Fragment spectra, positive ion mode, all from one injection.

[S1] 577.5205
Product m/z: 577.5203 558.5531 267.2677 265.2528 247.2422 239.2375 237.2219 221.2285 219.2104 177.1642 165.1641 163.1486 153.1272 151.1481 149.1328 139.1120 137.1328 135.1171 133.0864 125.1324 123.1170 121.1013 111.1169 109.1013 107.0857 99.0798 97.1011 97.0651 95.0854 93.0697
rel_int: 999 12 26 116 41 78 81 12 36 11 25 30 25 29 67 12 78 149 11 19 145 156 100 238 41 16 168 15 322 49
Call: Composition C37H69O4+; not identified further. Likely class: Glycerolipids. Eluted at 16.8 min.
Fragment ions: 93.0697: C7H9+; 95.0854: C7H11+; 97.0651: C6H9O+; 97.1011: C7H13+; 99.0798: C6H11O+; 107.0857: C8H11+; 109.1013: C8H13+; 111.1169: C8H15+; 121.1013: C9H13+; 123.1170: C9H15+; 125.1324: C9H17+; 135.1171: C10H15+; 137.1328: C10H17+; 149.1328: C11H17+; 151.1481: C11H19+; 153.1272: C10H17O+; 163.1486: C12H19+; 165.1641: C12H21+; 219.2104: C16H27+; 237.2219: C16H29O+; 239.2375: C16H31O+; 247.2422: C18H31+; 265.2528: C18H33O+; 267.2677: C18H35O+; 577.5203: C37H69O4+ precursor

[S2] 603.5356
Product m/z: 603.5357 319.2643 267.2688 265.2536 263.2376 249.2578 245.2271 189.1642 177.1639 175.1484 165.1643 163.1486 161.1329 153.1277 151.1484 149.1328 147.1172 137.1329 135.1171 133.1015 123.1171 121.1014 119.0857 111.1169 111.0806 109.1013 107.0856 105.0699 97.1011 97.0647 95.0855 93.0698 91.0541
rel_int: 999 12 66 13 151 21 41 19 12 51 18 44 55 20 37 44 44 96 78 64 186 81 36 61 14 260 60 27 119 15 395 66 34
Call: Ion C39H71O4+, likely [M+H-H2O]+ of C39H72O5; structure open. Likely class: Glycerolipids. Eluted at 17.1 min.
Fragment ions: 91.0541: C7H7+; 93.0698: C7H9+; 95.0855: C7H11+; 97.1011: C7H13+; 105.0699: C8H9+; 107.0856: C8H11+; 109.1013: C8H13+; 111.1169: C8H15+; 119.0857: C9H11+; 121.1014: C9H13+; 123.1171: C9H15+; 133.1015: C10H13+; 135.1171: C10H15+; 137.1329: C10H17+; 147.1172: C11H15+; 149.1328: C11H17+; 151.1484: C11H19+; 153.1277: C10H17O+; 161.1329: C12H17+; 163.1486: C12H19+; 165.1643: C12H21+; 175.1484: C13H19+; 189.1642: C14H21+; 245.2271: C18H29+; 249.2578: C18H33+; 263.2376: C18H31O+; 267.2688: C18H35O+; 603.5357: C39H71O4+ precursor

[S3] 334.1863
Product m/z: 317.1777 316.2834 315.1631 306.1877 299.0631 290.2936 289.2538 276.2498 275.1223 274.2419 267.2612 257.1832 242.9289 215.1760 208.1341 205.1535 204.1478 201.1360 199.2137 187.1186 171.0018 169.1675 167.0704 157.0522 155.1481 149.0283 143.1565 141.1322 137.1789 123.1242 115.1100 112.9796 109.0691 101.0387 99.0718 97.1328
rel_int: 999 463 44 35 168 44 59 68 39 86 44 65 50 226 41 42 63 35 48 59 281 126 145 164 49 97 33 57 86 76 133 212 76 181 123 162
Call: No confident match or formula. Eluted at 16.2 min.

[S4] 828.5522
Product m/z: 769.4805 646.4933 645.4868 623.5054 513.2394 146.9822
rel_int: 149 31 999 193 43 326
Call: Ion C46H80NNaO8P+, likely [M+Na]+ of C46H80NO8P; structure open. Likely class: Glycerophospholipids. Eluted at 18.2 min.
Fragment ions: 146.9822: C2H5NaO4P+; 513.2394: C27H39NaO6P+; 623.5054: C41H67O4+; 769.4805: C43H71NaO8P+

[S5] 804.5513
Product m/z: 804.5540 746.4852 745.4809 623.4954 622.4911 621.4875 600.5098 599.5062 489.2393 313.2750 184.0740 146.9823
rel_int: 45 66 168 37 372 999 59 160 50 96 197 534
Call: Ion C44H80NNaO8P+, likely [M+Na]+ of C44H80NO8P; structure open. Eluted at 18.6 min.
Fragment ions: 146.9823: C2H5NaO4P+; 313.2750: C19H37O3+; 489.2393: C25H39NaO6P+; 599.5062: C39H67O4+; 745.4809: C41H71NaO8P+; 804.5540: C44H80NNaO8P+ precursor

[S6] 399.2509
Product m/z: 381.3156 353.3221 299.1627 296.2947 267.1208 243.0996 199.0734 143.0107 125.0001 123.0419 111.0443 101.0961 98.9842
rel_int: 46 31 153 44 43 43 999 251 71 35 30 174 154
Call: Formula C18H39O7P, ion [M+H]+. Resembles Tri(butoxyethyl)phosphate (CCCCOCCOP(=O)(OCCOCCCC)OCCOCCCC) but not peak for peak; possibly an isomer. Compound class: Organic phosphoric acids and derivatives. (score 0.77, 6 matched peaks). Eluted at 17.8 min.
Fragment ions: 125.0001: C2H6O4P+; 143.0107: C2H8O5P+; 199.0734: C6H16O5P+; 243.0996: C8H20O6P+; 299.1627: C12H28O6P+

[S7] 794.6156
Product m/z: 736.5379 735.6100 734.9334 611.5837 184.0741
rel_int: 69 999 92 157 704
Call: No annotation. Eluted at 20.0 min.

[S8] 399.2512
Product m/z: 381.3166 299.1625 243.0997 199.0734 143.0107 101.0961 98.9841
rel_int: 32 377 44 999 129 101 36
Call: [M+H]+ of Tri(butoxyethyl)phosphate (C18H39O7P); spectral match. CCCCOCCOP(=O)(OCCOCCCC)OCCOCCCC Isomers are not excluded. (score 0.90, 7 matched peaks). Eluted at 16.4 min.
Fragment ions: 98.9841: H4O4P+; 101.0961: C6H13O+ (*CCOCCCC); 143.0107: C2H8O5P+; 199.0734: C6H16O5P+; 243.0997: C8H20O6P+; 299.1625: C12H28O6P+ (*OP(=O)(OCCOCCCC)OCCOCCCC)

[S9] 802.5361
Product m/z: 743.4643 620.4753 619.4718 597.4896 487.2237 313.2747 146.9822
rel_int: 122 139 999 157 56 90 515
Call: Ion C44H78NNaO8P+, likely [M+Na]+ of C44H78NO8P; structure open. Likely class: Glycerophospholipids. Eluted at 17.3 min.
Fragment ions: 146.9822: C2H5NaO4P+; 313.2747: C19H37O3+; 487.2237: C25H37NaO6P+; 597.4896: C39H65O4+; 743.4643: C41H69NaO8P+

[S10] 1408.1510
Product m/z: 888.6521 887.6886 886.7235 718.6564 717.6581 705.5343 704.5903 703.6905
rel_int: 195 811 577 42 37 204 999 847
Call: Not annotated. Eluted at 18.3 min.

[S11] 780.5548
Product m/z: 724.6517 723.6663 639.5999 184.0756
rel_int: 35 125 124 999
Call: Ion C44H79NO8P+, likely [M+H]+ of C44H78NO8P; structure open. Likely class: Glycerophospholipids. Eluted at 16.3 min.
Fragment ions: 184.0756: C12H10NO+

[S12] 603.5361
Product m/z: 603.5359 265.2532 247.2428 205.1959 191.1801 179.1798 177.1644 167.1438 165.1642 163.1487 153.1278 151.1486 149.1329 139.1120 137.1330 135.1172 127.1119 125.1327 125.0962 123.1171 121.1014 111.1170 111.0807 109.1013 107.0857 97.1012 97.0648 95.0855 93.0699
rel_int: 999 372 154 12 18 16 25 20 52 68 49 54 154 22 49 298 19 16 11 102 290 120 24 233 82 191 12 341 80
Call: Ion C39H71O4+, likely [M+H-H2O]+ of C39H72O5; structure open. Eluted at 16.9 min.
Fragment ions: 93.0699: C7H9+; 95.0855: C7H11+; 97.1012: C7H13+; 107.0857: C8H11+; 109.1013: C8H13+; 111.0807: C7H11O+; 111.1170: C8H15+; 121.1014: C9H13+; 123.1171: C9H15+; 125.1327: C9H17+; 127.1119: C8H15O+; 135.1172: C10H15+; 137.1330: C10H17+; 139.1120: C9H15O+; 149.1329: C11H17+; 151.1486: C11H19+; 153.1278: C10H17O+; 163.1487: C12H19+; 165.1642: C12H21+; 167.1438: C11H19O+; 177.1644: C13H21+; 179.1798: C13H23+; 191.1801: C14H23+; 247.2428: C18H31+; 265.2532: C18H33O+; 603.5359: C39H71O4+ precursor

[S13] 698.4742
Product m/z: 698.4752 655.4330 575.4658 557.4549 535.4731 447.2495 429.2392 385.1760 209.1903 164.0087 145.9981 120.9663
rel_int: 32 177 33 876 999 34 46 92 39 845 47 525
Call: Ion C36H70NNaO8P+, likely [M+Na]+ of C36H70NO8P; structure open. Likely class: Glycerophospholipids. Eluted at 18.1 min.
Fragment ions: 145.9981: C2H6NNaO3P+; 164.0087: C2H8NNaO4P+; 385.1760: C17H31NaO6P+; 535.4731: C34H63O4+; 557.4549: C34H62NaO4+; 655.4330: C34H65NaO8P+; 698.4752: C36H70NNaO8P+ precursor

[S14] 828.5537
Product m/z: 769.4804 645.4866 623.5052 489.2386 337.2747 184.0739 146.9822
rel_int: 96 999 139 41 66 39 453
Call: Ion C46H80NNaO8P+, likely [M+Na]+ of C46H80NO8P; structure open. Likely class: Glycerophospholipids. Eluted at 17.4 min.
Fragment ions: 146.9822: C2H5NaO4P+; 337.2747: C21H37O3+; 489.2386: C25H39NaO6P+; 623.5052: C41H67O4+; 769.4804: C43H71NaO8P+

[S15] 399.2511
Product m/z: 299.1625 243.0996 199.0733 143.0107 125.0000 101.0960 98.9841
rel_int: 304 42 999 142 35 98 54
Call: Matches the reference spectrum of Tri(butoxyethyl)phosphate. Formula C18H39O7P, ion [M+H]+, structure C(C)CCOCCOP(=O)(OCCOCCCC)OCCOCCCC. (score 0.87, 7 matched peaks). Eluted at 16.1 min.
Fragment ions: 98.9841: H4O4P+; 101.0960: C6H13O+ (*CCOCCCC); 125.0000: C2H6O4P+; 143.0107: C2H8O5P+; 199.0733: C6H16O5P+; 243.0996: C8H20O6P+; 299.1625: C12H28O6P+ (*OP(=O)(OCCOCCCC)OCCOCCCC)

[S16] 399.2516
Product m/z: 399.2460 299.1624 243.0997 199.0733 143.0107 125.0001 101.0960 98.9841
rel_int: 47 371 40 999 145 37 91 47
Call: Level 2: Tri(butoxyethyl)phosphate | C18H39O7P | [M+H]+ | CCCCOCCOP(=O)(OCCOCCCC)OCCOCCCC. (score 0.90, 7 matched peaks). Eluted at 16.0 min.
Fragment ions: 98.9841: H4O4P+; 101.0960: C6H13O+ (*CCOCCCC); 125.0001: C2H6O4P+; 143.0107: C2H8O5P+; 199.0733: C6H16O5P+; 243.0997: C8H20O6P+; 299.1624: C12H28O6P+ (*OP(=O)(OCCOCCCC)OCCOCCCC)

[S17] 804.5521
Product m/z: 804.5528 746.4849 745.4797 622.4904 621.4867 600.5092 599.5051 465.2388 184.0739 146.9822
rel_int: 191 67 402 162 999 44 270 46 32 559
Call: Ion C44H80NNaO8P+, likely [M+Na]+ of C44H80NO8P; structure open. Likely class: Glycerophospholipids. Eluted at 17.5 min.
Fragment ions: 146.9822: C2H5NaO4P+; 599.5051: C39H67O4+; 745.4797: C41H71NaO8P+; 804.5528: C44H80NNaO8P+ precursor

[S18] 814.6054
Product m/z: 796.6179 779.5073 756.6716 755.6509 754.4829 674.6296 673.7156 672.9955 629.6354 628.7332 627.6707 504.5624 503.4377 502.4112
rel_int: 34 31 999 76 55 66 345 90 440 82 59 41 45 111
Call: Unknown. Eluted at 17.6 min.

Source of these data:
Mass spectrometer: LTQ Velos ETD
Method: LC-MS/MS lipidomics positive mode
Run type: pooled QC
Study: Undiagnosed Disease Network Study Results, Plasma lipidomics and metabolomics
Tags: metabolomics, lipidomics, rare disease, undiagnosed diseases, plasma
